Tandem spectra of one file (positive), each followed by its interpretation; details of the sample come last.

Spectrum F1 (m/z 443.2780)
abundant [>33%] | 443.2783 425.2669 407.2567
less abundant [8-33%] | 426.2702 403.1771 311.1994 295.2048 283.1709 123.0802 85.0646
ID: The ion is C27H39O5+. Confidence 1.00. It comes off at 4.2 min.
Peak formulas, by exact mass: 85.0646 = C5H9O+ | 123.0802 = C8H11O+ | 295.2048 = C21H27O+ | 311.1994 = C21H27O2+ | 407.2567 = C27H35O3+ loss of 2 H2O | 425.2669 = C27H37O4+ loss of H2O | 443.2783 = precursor

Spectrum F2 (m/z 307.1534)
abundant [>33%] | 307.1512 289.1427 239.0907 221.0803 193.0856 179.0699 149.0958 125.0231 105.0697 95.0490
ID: No confident match or formula. It comes off at 4.2 min.

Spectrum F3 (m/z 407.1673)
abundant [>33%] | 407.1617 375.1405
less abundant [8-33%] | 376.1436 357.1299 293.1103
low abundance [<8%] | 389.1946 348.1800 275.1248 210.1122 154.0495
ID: C19H28NaO8+; most likely C19H28O8 as [M+Na]+. No structure assigned. Confidence 0.97. It comes off at 4.2 min.
Peak formulas, by exact mass: 275.1248 = C14H20NaO4+ | 375.1405 = C18H24NaO7+ loss of CH4O

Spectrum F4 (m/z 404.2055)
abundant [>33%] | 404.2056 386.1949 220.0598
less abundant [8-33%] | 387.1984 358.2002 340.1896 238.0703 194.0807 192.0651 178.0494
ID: C22H30NO6+; most likely C22H29NO6 as [M+H]+. No structure assigned. Confidence 0.97. It comes off at 4.2 min.
Peak formulas, by exact mass: 178.0494 = C9H8NO3+ | 192.0651 = C10H10NO3+ | 194.0807 = C10H12NO3+ | 220.0598 = C11H10NO4+ | 238.0703 = C11H12NO5+ | 340.1896 = C21H26NO3+ loss of CH2O2 + H2O | 358.2002 = C21H28NO4+ loss of CH2O2 | 386.1949 = C22H28NO5+ loss of H2O | 404.2056 = precursor

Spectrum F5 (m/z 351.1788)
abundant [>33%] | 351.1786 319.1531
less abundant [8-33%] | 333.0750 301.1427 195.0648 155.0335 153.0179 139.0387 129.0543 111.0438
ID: C19H27O6+; most likely C19H26O6 as [M+H]+. No structure assigned. Confidence 0.78. It comes off at 4.2 min.
Peak formulas, by exact mass: 111.0438 = C6H7O2+ | 129.0543 = C6H9O3+ | 139.0387 = C7H7O3+ | 153.0179 = C7H5O4+ | 155.0335 = C7H7O4+ | 195.0648 = C10H11O4+ | 301.1427 = C18H21O4+ loss of CH6O2 | 319.1531 = C18H23O5+ loss of CH4O | 351.1786 = precursor

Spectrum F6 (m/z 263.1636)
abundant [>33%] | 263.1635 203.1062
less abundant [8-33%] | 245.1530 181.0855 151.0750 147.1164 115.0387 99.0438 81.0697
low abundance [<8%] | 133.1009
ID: C16H23O3+; most likely C16H22O3 as [M+H]+. No structure assigned. Confidence 0.87. It comes off at 4.2 min.
Peak formulas, by exact mass: 81.0697 = C6H9+ | 99.0438 = C5H7O2+ | 115.0387 = C5H7O3+ | 133.1009 = C10H13+ | 147.1164 = C11H15+ | 151.0750 = C9H11O2+ | 181.0855 = C10H13O3+ loss of C6H10 | 203.1062 = C13H15O2+ loss of C3H8O | 245.1530 = C16H21O2+ loss of H2O | 263.1635 = precursor

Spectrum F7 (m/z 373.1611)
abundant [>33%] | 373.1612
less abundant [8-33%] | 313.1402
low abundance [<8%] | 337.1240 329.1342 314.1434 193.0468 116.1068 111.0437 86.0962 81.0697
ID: C19H26NaO6+; most likely C19H26O6 as [M+Na]+. No structure assigned. Confidence 0.97. It comes off at 4.2 min.
Peak formulas, by exact mass: 81.0697 = C6H9+ | 111.0437 = C6H7O2+ | 193.0468 = C8H10NaO4+ | 313.1402 = C17H22NaO4+ loss of C2H4O2 | 373.1612 = precursor

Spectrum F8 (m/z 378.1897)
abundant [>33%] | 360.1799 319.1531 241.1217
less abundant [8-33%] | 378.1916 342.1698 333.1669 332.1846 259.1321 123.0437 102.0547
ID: C20H28NO6+; most likely C20H27NO6 as [M+H]+. No structure assigned. Confidence 0.80. It comes off at 4.2 min.
Peak formulas, by exact mass: 102.0547 = C4H8NO2+ | 123.0437 = C7H7O2+ | 241.1217 = C16H17O2+ | 259.1321 = C16H19O3+ | 319.1531 = C18H23O5+ loss of C2H5NO | 332.1846 = C19H26NO4+ loss of CH2O2 | 342.1698 = C20H24NO4+ loss of 2 H2O | 360.1799 = C20H26NO5+ loss of H2O | 378.1916 = precursor

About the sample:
Organism: Alternaria
Acquired on: Q Exactive
Study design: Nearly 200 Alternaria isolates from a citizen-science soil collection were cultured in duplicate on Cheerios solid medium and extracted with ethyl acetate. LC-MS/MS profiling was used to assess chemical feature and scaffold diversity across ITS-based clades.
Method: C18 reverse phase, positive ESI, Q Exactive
Material: fungal culture extract
Time: 3 weeks
Extract: ethyl acetate
Dataset: Chemical and Genetic Fungal Diversity
